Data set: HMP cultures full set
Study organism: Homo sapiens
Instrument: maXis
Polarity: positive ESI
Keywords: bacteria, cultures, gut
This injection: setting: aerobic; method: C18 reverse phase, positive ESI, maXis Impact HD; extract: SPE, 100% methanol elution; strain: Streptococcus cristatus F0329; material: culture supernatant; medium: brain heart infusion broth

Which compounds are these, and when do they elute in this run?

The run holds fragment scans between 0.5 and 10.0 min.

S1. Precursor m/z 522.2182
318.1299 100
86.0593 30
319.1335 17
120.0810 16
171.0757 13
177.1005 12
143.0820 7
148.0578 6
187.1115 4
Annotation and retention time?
C23H32N5O9+; most likely C23H31N5O9 as [M+H]+. No structure assigned. Class: Carboxylic acids and derivatives. Retention time: 1.9 min.
Ranked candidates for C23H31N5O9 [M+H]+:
  0.20 NCC(=O)NC(Cc1ccccc1)C(=O)N1CC(O)CC1C(=O)NCC(=O)NC(CCC(=O)O)C(=O)O (in silico)
  0.80 something else

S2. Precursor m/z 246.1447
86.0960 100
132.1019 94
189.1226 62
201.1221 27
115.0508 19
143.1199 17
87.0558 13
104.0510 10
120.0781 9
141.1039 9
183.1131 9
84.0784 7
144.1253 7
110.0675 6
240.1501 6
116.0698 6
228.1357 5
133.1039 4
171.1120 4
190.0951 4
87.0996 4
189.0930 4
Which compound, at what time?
C10H20N3O4+; most likely C10H19N3O4 as [M+H]+. No structure assigned. Retention time: 0.7 min.
Ranked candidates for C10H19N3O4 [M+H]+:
  0.11 Gly-Gly-Ile, CCC(C)C(NC(=O)CNC(=O)CN)C(=O)O
  0.07 Gly-Gly-Leu, CC(C)CC(NC(=O)CNC(=O)CN)C(=O)O
  0.82 something else

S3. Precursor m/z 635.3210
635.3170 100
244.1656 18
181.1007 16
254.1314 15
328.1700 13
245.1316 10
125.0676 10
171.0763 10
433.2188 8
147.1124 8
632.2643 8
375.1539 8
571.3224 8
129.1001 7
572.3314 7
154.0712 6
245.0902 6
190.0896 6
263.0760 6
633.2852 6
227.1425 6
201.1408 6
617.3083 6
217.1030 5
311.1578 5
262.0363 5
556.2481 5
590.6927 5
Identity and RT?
Ion C31H40FN10O4+; neutral C31H39FN10O4, RDBE 17; structure open. Retention time: 1.9 min.

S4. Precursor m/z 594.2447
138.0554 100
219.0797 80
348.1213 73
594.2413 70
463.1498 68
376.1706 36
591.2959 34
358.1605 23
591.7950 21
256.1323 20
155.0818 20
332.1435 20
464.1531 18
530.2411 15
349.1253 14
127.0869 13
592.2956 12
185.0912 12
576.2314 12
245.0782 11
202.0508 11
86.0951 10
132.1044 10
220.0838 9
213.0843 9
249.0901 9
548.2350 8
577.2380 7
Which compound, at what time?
C23H40N5O11S+; most likely C23H39N5O11S as [M+H]+. No structure assigned. Retention time: 1.4 min.

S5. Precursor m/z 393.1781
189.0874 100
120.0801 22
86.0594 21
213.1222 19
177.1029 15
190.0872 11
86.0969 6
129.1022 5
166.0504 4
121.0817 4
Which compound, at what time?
C18H25N4O6+; most likely C18H24N4O6 as [M+H]+. No structure assigned. Retention time: 1.0 min.
Ranked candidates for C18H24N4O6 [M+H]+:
  0.19 NC(Cc1ccccc1)C(=O)NCC(=O)N1CC(O)CC1C(=O)NCC(=O)O (in silico)
  0.03 NCC(=O)NC(Cc1ccccc1)C(=O)N1CC(O)CC1C(=O)NCC(=O)O (in silico)
  0.78 something else
